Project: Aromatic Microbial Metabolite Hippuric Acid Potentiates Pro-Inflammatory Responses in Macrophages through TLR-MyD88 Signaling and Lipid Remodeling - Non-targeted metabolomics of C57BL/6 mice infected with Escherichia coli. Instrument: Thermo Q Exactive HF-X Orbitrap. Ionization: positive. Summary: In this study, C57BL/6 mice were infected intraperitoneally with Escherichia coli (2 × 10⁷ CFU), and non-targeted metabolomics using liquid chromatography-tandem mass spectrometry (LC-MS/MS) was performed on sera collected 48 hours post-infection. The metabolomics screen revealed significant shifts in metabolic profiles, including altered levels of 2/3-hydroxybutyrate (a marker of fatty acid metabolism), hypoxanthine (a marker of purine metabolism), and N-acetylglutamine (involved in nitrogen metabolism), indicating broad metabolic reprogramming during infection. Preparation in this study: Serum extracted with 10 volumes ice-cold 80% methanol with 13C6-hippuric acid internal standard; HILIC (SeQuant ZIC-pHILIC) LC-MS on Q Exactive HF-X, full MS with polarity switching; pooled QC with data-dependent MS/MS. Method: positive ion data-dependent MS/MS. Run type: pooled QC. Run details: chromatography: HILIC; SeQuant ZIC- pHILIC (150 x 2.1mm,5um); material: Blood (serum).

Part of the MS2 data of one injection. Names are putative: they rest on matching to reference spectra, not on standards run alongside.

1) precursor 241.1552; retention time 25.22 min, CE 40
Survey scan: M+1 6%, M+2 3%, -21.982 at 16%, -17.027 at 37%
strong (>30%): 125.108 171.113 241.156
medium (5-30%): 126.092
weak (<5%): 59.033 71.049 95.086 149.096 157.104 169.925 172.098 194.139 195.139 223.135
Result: Ion formula C12H21N2O3+; adduct and structure open. Likely class: Carboxylic acids and derivatives.
Assigned peaks: 125.108 C7H13N2+; 126.092 C7H12NO+; 171.113 C8H15N2O2+ (loss of C4H6O); 172.098 C8H14NO3+ (loss of C4H7N); 241.156 precursor

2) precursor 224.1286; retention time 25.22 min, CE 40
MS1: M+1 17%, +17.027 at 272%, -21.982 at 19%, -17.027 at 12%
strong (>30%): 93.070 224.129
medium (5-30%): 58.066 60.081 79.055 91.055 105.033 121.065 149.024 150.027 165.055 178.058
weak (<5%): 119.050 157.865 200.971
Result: Ion formula C12H18NO3+; adduct and structure open.
Ranked candidates for C12H18NO3 [M]+: tyrosine betaine, C[N+](C)(C)C(Cc1ccc(O)cc1)C(=O)O: 0.10; C[N+](C)(C)CC(OC(=O)O)c1ccccc1 (in silico): 0.05; none of these: 0.85
Assigned peaks: 58.066 C3H8N+; 60.081 C3H10N+; 79.055 C6H7+; 91.055 C7H7+; 93.070 C7H9+; 105.033 C7H5O+; 119.050 C8H7O+; 121.065 C8H9O+; 165.055 C9H9O3+ (loss of C3H9N); 224.129 precursor

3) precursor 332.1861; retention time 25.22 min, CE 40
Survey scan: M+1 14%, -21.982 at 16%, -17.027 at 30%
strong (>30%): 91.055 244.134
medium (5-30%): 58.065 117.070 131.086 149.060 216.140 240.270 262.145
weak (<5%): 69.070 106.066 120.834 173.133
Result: Ion formula C19H26NO4+; adduct and structure open.
Assigned peaks: 58.065 C3H8N+; 69.070 C5H9+; 91.055 C7H7+; 106.066 C7H8N+; 117.070 C9H9+; 131.086 C10H11+; 149.060 C9H9O2+; 173.133 C13H17+; 216.140 C14H18NO+; 244.134 C15H18NO2+ (loss of C4H8O2); 262.145 C15H20NO3+ (loss of C4H6O)

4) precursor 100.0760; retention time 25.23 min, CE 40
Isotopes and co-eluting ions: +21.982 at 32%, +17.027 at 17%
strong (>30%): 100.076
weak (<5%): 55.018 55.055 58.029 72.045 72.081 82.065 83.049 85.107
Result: Ion formula C5H10NO+; adduct and structure open.
Assigned peaks: 55.018 C3H3O+ (loss of C2H7N); 55.055 C4H7+ (loss of CH3NO); 58.029 C2H4NO+ (loss of C3H6); 72.045 C3H6NO+ (loss of C2H4); 72.081 C4H10N+ (loss of CO); 82.065 C5H8N+ (loss of H2O); 83.049 C5H7O+ (loss of NH3); 100.076 precursor

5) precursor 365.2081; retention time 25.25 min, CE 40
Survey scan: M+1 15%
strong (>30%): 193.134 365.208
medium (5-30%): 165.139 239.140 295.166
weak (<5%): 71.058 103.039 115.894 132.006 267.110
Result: Ion C19H29N2O5+; neutral C19H28N2O5, RDBE 7; structure open.
Assigned peaks: 103.039 C4H7O3+; 165.139 C10H17N2+; 193.134 C11H17N2O+; 239.140 C12H19N2O3+; 295.166 C15H23N2O4+ (loss of C4H6O); 365.208 precursor

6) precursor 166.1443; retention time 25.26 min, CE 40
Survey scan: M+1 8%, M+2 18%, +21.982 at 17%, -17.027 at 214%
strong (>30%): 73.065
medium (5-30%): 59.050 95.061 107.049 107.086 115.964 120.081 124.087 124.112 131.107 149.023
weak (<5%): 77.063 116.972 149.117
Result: C7H20NO3+; most likely C7H16O3 as [M+NH4]+. No structure assigned. Likely class: Organooxygen compounds.
Ranked candidates for C7H16O3 [M+NH4]+: 1-(1-methoxypropan-2-yloxy)propan-2-ol, COCC(C)OCC(C)O: 0.14; 1-(2-methoxypropoxy)propan-2-ol, COC(C)COCC(C)O: 0.04; 2-(1-methoxypropan-2-yloxy)propan-1-ol, COCC(C)OC(C)CO: 0.04; 1-ethoxy-2-(2-methoxyethoxy)ethane, CCOCCOCCOC: 0.03; none of these: 0.75
Assigned peaks: 59.050 C3H7O+; 73.065 C4H9O+ (loss of C3H11NO2); 131.107 C7H15O2+ (loss of H2O + NH3); 149.117 C7H17O3+ (loss of NH3)

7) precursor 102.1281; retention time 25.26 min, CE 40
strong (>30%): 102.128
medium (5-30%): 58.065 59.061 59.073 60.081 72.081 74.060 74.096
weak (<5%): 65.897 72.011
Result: Ion formula C6H16N+; adduct and structure open. Likely class: Organonitrogen compounds.
Assigned peaks: 58.065 C3H8N+ (loss of C3H8); 60.081 C3H10N+ (loss of C3H6); 72.081 C4H10N+ (loss of C2H6); 74.096 C4H12N+ (loss of C2H4); 102.128 precursor

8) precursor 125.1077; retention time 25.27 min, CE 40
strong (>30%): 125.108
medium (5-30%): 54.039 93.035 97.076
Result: Ion formula C7H13N2+; adduct and structure open.
Assigned peaks: 97.076 C5H9N2+ (loss of C2H4); 125.108 precursor

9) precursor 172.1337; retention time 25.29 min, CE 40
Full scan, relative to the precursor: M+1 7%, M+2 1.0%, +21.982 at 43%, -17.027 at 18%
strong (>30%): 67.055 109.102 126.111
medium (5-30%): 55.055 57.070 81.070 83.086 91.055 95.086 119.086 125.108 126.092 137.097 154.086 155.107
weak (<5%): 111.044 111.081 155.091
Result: Ion formula C9H18NO2+; adduct and structure open.
Assigned peaks: 55.055 C4H7+; 57.070 C4H9+; 67.055 C5H7+; 81.070 C6H9+ (loss of C3H9NO2); 83.086 C6H11+ (loss of C3H7NO2); 91.055 C7H7+ (loss of C2H11NO2); 95.086 C7H11+ (loss of C2H7NO2); 109.102 C8H13+ (loss of CH5NO2); 111.081 C7H11O+ (loss of C2H7NO); 119.086 C9H11+ (loss of 2 H2O + NH3); 137.097 C9H13O+ (loss of H2O + NH3); 155.107 C9H15O2+ (loss of NH3)

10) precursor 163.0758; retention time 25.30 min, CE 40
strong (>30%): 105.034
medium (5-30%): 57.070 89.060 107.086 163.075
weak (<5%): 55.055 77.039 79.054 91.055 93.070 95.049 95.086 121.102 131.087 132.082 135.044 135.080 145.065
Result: Ion formula C10H11O2+; adduct and structure open.
Ranked candidates for C10H10O2 [M+H]+: Allyl benzoate, C=CCOC(=O)c1ccccc1: 0.20; Benzoylacetone, CC(=O)CC(=O)c1ccccc1: 0.10; cyclopropyl benzoate, O=C(OC1CC1)c1ccccc1: 0.06; none of these: 0.64
Assigned peaks: 55.055 C4H7+; 105.034 C7H5O+ (loss of C3H6O); 107.086 C8H11+ (loss of C2O2); 145.065 C10H9O+ (loss of H2O); 163.075 precursor

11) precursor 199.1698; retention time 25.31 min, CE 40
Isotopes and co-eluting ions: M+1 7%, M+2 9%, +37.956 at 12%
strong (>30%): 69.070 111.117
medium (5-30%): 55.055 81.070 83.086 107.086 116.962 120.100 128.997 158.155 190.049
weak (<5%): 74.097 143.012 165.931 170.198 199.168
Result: Ion formula C12H23O2+; adduct and structure open.
Assigned peaks: 55.055 C4H7+; 69.070 C5H9+; 81.070 C6H9+; 83.086 C6H11+; 107.086 C8H11+ (loss of C4H12O2); 111.117 C8H15+ (loss of C4H8O2); 199.168 precursor

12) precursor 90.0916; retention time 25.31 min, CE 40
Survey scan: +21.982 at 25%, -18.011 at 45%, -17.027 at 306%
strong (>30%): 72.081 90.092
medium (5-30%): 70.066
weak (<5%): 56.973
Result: Ion formula C4H12NO+; adduct and structure open. Possibly formed in the source.
Assigned peaks: 72.081 C4H10N+ (loss of H2O); 90.092 precursor

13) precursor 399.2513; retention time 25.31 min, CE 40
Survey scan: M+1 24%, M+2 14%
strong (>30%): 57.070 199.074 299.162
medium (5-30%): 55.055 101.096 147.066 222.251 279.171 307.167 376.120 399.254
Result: [M+H]+ of C18H39O7P: Tri(butoxyethyl)phosphate, CCCCOCCOP(=O)(OCCOCCCC)OCCOCCCC, or an isomer much like it. Likely class: Organic phosphoric acids and derivatives.
Ranked candidates for C18H39O7P [M+H]+: Tri(butoxyethyl)phosphate, CCCCOCCOP(=O)(OCCOCCCC)OCCOCCCC: 0.40; tris[2-(2-methylpropoxy)ethyl] phosphate, CC(C)COCCOP(=O)(OCCOCC(C)C)OCCOCC(C)C: 0.04; none of these: 0.56
Assigned peaks: 55.055 C4H7+; 57.070 C4H9+; 101.096 C6H13O+; 147.066 C6H11O4+; 199.074 C6H16O5P+; 299.162 C12H28O6P+; 399.254 precursor

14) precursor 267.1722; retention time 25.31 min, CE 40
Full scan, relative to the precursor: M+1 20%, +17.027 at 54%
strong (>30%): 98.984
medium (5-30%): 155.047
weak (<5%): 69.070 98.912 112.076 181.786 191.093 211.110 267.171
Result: Best structure, with high confidence: Tributyl phosphate, CCCCOP(=O)(OCCCC)OCCCC (C12H27O4P, [M+H]+). Likely class: Organic phosphoric acids and derivatives.
Ranked candidates for C12H27O4P [M+H]+: Tributyl phosphate, CCCCOP(=O)(OCCCC)OCCCC: 0.91; none of these: 0.09
Assigned peaks: 98.984 H4O4P+; 155.047 C4H12O4P+; 267.171 precursor

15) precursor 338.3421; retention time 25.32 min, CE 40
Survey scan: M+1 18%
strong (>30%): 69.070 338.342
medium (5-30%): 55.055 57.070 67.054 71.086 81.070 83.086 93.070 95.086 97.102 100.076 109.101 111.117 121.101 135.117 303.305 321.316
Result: Lipid FA 22:1 amide (C22H43NO, [M+H]+), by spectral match. Double-bond position and branching are not determined. Class: fatty acid amide.
Assigned peaks: 55.055 C4H7+; 57.070 C4H9+; 67.054 C5H7+; 69.070 C5H9+; 71.086 C5H11+; 81.070 C6H9+; 83.086 C6H11+; 93.070 C7H9+; 95.086 C7H11+; 97.102 C7H13+; 100.076 C5H10NO+; 109.101 C8H13+; 111.117 C8H15+; 121.101 C9H13+; 135.117 C10H15+; 303.305 C22H39+ (loss of H2O + NH3); 321.316 C22H41O+ (loss of NH3); 338.342 precursor

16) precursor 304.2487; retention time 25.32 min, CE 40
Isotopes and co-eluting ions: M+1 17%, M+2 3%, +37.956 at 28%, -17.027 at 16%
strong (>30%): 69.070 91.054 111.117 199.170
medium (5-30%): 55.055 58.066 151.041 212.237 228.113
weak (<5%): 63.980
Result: Ion formula C16H34NO4+; adduct and structure open. Likely class: Carboxylic acids and derivatives.
Assigned peaks: 55.055 C4H7+; 69.070 C5H9+; 91.054 C7H7+; 111.117 C8H15+; 199.170 C12H23O2+; 212.237 C14H30N+ (loss of C2H4O4)

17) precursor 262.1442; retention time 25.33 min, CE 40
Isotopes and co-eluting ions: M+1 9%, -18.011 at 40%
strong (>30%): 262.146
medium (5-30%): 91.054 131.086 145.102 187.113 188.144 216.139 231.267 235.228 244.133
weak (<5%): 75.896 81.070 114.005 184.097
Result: C15H20NO3+; most likely C15H19NO3 as [M+H]+. No structure assigned.
Assigned peaks: 81.070 C6H9+; 91.054 C7H7+; 131.086 C10H11+; 145.102 C11H13+; 184.097 C9H14NO3+ (loss of C6H6); 187.113 C13H15O+ (loss of C2H5NO2); 188.144 C13H18N+ (loss of C2H2O3); 216.139 C14H18NO+ (loss of CH2O2); 244.133 C15H18NO2+ (loss of H2O); 262.146 precursor

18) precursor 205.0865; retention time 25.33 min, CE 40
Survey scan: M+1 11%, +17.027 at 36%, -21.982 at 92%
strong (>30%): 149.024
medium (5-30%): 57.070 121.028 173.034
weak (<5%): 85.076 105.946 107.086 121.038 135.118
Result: Ion formula C12H13O3+; adduct and structure open. Likely class: Benzene and substituted derivatives.
Assigned peaks: 57.070 C4H9+; 121.028 C7H5O2+ (loss of C5H8O); 149.024 C8H5O3+ (loss of C4H8)

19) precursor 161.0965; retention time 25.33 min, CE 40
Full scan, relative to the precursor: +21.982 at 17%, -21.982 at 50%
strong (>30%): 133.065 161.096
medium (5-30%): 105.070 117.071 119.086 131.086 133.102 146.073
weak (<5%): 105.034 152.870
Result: Ion formula C11H13O+; adduct and structure open. Possibly formed in the source.
Assigned peaks: 105.034 C7H5O+ (loss of C4H8); 105.070 C8H9+ (loss of C3H4O); 117.071 C9H9+ (loss of C2H4O); 119.086 C9H11+ (loss of C2H2O); 131.086 C10H11+ (loss of CH2O); 133.065 C9H9O+ (loss of C2H4); 133.102 C10H13+ (loss of CO); 146.073 C10H10O+•; 161.096 precursor

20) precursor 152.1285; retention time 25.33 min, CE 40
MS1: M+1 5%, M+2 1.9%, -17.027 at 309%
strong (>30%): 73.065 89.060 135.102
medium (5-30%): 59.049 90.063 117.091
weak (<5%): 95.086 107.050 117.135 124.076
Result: C6H18NO3+; most likely C6H14O3 as [M+NH4]+. No structure assigned. Likely class: Organooxygen compounds.
Ranked candidates for C6H14O3 [M+NH4]+: 2-(2-Ethoxyethoxy)ethanol, CCOCCOCCO: 0.60; none of these: 0.40
Assigned peaks: 59.049 C3H7O+ (loss of C3H11NO2); 73.065 C4H9O+ (loss of C2H9NO2); 89.060 C4H9O2+ (loss of C2H9NO); 117.091 C6H13O2+ (loss of H2O + NH3); 135.102 C6H15O3+ (loss of NH3)
